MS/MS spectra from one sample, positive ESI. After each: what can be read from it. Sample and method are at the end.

{"id": 1, "precursor": 376.2595, "z": "1+", "peak_mz": [376.259,57.071,302.186,292.201,293.186,209.129,275.175,218.128,358.249,126.055,125.071,208.145,219.113,302.223], "h": [999,237,212,135,115,110,64,35,24,23,23,21,19,17], "ann": ["C21H34N3O3+ precursor","C4H9+","C17H24N3O2+ (C4H10O lost)","C16H26N3O2+ (C5H8O lost)","C16H25N2O3+ (C5H9N lost)","C11H17N2O2+","C16H23N2O2+","C12H16N3O+","C21H32N3O2+ (H2O lost)","C6H8NO2+","C6H9N2O+","C11H18N3O+","C12H15N2O2+","C18H28N3O+ (C3H6O2 lost)"]}
Annotation: Ion formula C21H34N3O3+; adduct and structure open. Eluted at 9.0 min.

{"id": 2, "precursor": 268.0971, "z": "1+", "peak_mz": [268.097,212.107,184.112,240.102,74.097,224.248,67.022,67.026], "h": [999,204,70,16,15,10,10,7], "ann": ["C16H14NO3+ precursor","C14H14NO+ (C2O2 lost)","C13H14N+ (C3O3 lost)","C15H14NO2+ (CO lost)","","","",""]}
Annotation: Ion formula C16H14NO3+; adduct and structure open. Eluted at 9.1 min.

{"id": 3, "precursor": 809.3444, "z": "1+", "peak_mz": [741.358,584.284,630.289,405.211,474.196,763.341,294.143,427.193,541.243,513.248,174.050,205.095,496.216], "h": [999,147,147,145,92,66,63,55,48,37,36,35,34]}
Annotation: Unknown. Eluted at 9.6 min.

{"id": 4, "precursor": 291.1952, "z": "1+", "peak_mz": [249.185,291.196,57.070,109.065,233.155,107.086], "h": [999,340,89,70,68,46], "ann": ["C16H25O2+ (C2H2O lost)","C18H27O3+ precursor","C4H9+","C7H9O+","C15H21O2+ (C3H6O lost)","C8H11+"]}
Annotation: Ion formula C18H27O3+; adduct and structure open. Eluted at 9.8 min.

{"id": 5, "precursor": 211.2058, "z": "1+", "peak_mz": [211.206,71.050,95.086,57.071,81.070,109.102,69.070,67.055,71.086,168.996,123.081,98.984,85.101,83.086], "h": [999,678,564,405,384,287,264,234,226,212,210,202,164,162], "ann": ["C14H27O+ precursor","C4H7O+","C7H11+","C4H9+","C6H9+","C8H13+","C5H9+","C5H7+","C5H11+","","","","C6H13+","C6H11+"]}
Annotation: Ion formula C14H27O+; adduct and structure open. Eluted at 10.0 min.

{"id": 6, "precursor": 258.2432, "z": "1+", "peak_mz": [230.248,240.232,57.071,258.242,72.045,212.237,71.086,62.061,85.102,119.848,93.947,225.952], "h": [999,342,229,171,168,117,115,85,55,53,51,48], "ann": ["C14H32NO+ (CO lost)","C15H30NO+ (H2O lost)","C4H9+","C15H32NO2+ precursor","C3H6NO+","C14H30N+ (CH2O2 lost)","C5H11+","C2H8NO+","C6H13+","","",""]}
Annotation: Likely formula C15H31NO2 ([M+H]+, ion C15H32NO2+). Class: Carboxylic acids and derivatives. Eluted at 10.0 min.
Structure candidates for C15H31NO2 [M+H]+, most likely first: CCCCCCCCCCCCN(C=O)CCO (in silico): 20%; other: 80%

{"id": 7, "precursor": 466.2223, "z": "1+", "peak_mz": [393.133,74.097,333.112,361.107,362.115,347.091,57.071,378.112,318.088,363.085,346.083], "h": [999,553,279,278,221,105,77,43,41,39,37], "ann": ["C23H21O6+ (C4H11N lost)","C4H12N+","C21H17O4+","","C22H18O5+•","","C4H9+","","","",""]}
Annotation: Likely formula C27H31NO6 ([M+H]+, ion C27H32NO6+). Eluted at 10.1 min.

{"id": 8, "precursor": 269.2116, "z": "1+", "peak_mz": [71.086,95.086,57.071,155.143,81.070,85.102,251.201,79.055,69.070,121.101,67.055,223.206,93.070,97.065], "h": [999,691,673,633,631,612,566,444,367,332,302,272,220,198], "ann": ["C5H11+","C7H11+","C4H9+","C10H19O+","C6H9+","C6H13+","C16H27O2+ (H2O lost)","C6H7+","C5H9+","C9H13+","C5H7+","C15H27O+ (CH2O2 lost)","C7H9+","C6H9O+"]}
Annotation: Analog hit: 8-hydroxy-8-(3-octyloxiran-2-yl)octanoic acid | CCCCCCCCC1OC1C(O)CCCCCCC(=O)O | [M+H-H2O]+ | delta -28.0313 | -C2H4. That gives C16H29O3+. The link is tentative. Eluted at 10.1 min.

{"id": 9, "precursor": 251.2016, "z": "1+", "peak_mz": [97.065,125.060,113.060,251.201,191.180,95.086,81.070,93.071,83.086,121.101,55.055,67.055,79.055,69.071], "h": [999,695,565,340,214,207,187,178,177,161,136,135,126,125], "ann": ["C6H9O+","C7H9O2+","C6H9O2+","C16H27O2+ precursor","C14H23+ (C2H4O2 lost)","C7H11+","C6H9+","C7H9+","C6H11+","C9H13+","C4H7+","C5H7+","C6H7+","C5H9+"]}
Annotation: Ion formula C16H27O2+; adduct and structure open. Eluted at 10.2 min.

{"id": 10, "precursor": 283.1909, "z": "1+", "peak_mz": [183.138,95.086,81.070,137.133,69.070,83.050,57.071,83.086,55.055,67.055,71.086,97.101,121.101,93.070], "h": [999,788,721,505,329,199,192,183,169,121,118,105,101,90], "ann": ["C11H19O2+","C7H11+","C6H9+","C10H17+","C5H9+","C5H7O+","C4H9+","C6H11+","C4H7+","C5H7+","C5H11+","C7H13+","C9H13+","C7H9+"]}
Annotation: Likely formula C16H26O4 ([M+H]+, ion C16H27O4+). Eluted at 10.3 min.

{"id": 11, "precursor": 259.2050, "z": "1+", "peak_mz": [217.159,171.116,199.148,157.101,259.203,184.124,133.101,175.112,97.065,159.117,173.133,170.109,175.149,143.085], "h": [999,267,266,191,140,105,103,82,78,70,58,58,48,43], "ann": ["C15H21O+ (C3H6 lost)","C13H15+ (C5H12O lost)","C15H19+ (C3H8O lost)","C12H13+","","C14H16+•","C10H13+","C12H15O+ (C6H12 lost)","C6H9O+","C12H15+","C13H17+ (C5H10O lost)","","C13H19+ (C5H8O lost)","C11H11+"]}
Annotation: Ion formula C18H27O+; adduct and structure open. Eluted at 10.5 min.

{"id": 12, "precursor": 363.3105, "z": "1+", "peak_mz": [89.060,57.071,71.086,90.977,133.086,85.102,158.964,195.123,107.070,73.065], "h": [999,382,340,278,232,200,78,57,52,35], "ann": ["","C4H9+","C5H11+","","","C6H13+","","C8H19O5+","C4H11O3+","C4H9O+"]}
Annotation: Level 3: C20H42O5 | [M+H]+ | 3,6,9,12-Tetraoxatetracosan-1-ol or isomer | CCCCCCCCCCCCOCCOCCOCCOCCO Branching and double-bond position are not determined by this spectrum. Eluted at 10.5 min.

{"id": 13, "precursor": 674.4468, "z": "1+", "peak_mz": [125.096,149.096,74.097,265.180,447.309,107.086,247.169,407.280,167.106,305.210,123.081,429.301,603.391,389.267], "h": [999,475,392,306,291,291,256,178,152,131,125,121,121,100], "ann": ["C8H13O+","C10H13O+","","C16H25O3+","","C8H11+","C16H23O2+","C24H39O5+","C10H15O2+","","C8H11O+","","C35H55O8+ (H9NO3 lost)",""]}
Annotation: Ion formula C35H64NO11+; adduct and structure open. Class: Fatty Acyls. Eluted at 11.1 min.

{"id": 14, "precursor": 568.4781, "z": "1+", "peak_mz": [89.060,133.086,71.086,57.071,85.102,74.097,217.249,177.112,73.065,97.102,69.071,83.086,87.045,303.333], "h": [999,384,362,297,234,222,112,92,65,60,50,46,38,36], "ann": ["","","C5H11+","C4H9+","C6H13+","","","","C4H9O+","C7H13+","C5H9+","C6H11+","",""]}
Annotation: Ion formula C30H66NO8+; adduct and structure open. Class: Organooxygen compounds. Eluted at 11.4 min.

{"id": 15, "precursor": 612.5049, "z": "1+", "peak_mz": [89.060,133.086,57.071,71.086,74.097,85.102,218.827,177.112,117.091,87.045,73.065,97.101,69.071,303.323], "h": [999,352,278,251,208,180,90,76,48,47,45,44,43,41], "ann": ["","","C4H9+","C5H11+","","C6H13+","","","C6H13O2+","C4H7O2+","C4H9O+","C7H13+","C5H9+",""]}
Annotation: Ion formula C32H70NO9+; adduct and structure open. Class: Organooxygen compounds. Eluted at 11.4 min.

{"id": 16, "precursor": 552.4851, "z": "1+", "peak_mz": [74.097,216.802,89.060,133.086,57.071,303.314,71.086,303.347,321.259,60.039,326.813,81.932], "h": [999,442,366,143,115,113,110,88,60,57,52,46], "ann": ["","","","","C4H9+","","C5H11+","","","","",""]}
Annotation: Ion formula C30H66NO7+; adduct and structure open. Class: Organooxygen compounds. Eluted at 11.4 min.

{"id": 17, "precursor": 312.3264, "z": "1+", "peak_mz": [312.326,74.097,88.076,57.070,102.091,116.107,71.086,303.314,175.972,129.092], "h": [999,268,97,96,83,41,36,32,32,28], "ann": ["C20H42NO+ precursor","C4H12N+","C4H10NO+","C4H9+","C5H12NO+","C6H14NO+","C5H11+","","",""]}
Annotation: Likely formula C20H41NO ([M+H]+, ion C20H42NO+). Class: Fatty Acyls. Eluted at 11.8 min.

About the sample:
Acquired on: Q Exactive HF
Preparation in this study: Commercial natural product pool at 5 ug/mL; Q Exactive HF LC-MS/MS in DDA mode with varied acquisition parameters.
Dose: 5 ug/mL
Material: commercial natural products pool
Method: DDA, MS2 resolution 15K
Data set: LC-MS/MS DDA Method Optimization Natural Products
Tags: Natural compounds, Parameters, DDA
MassIVE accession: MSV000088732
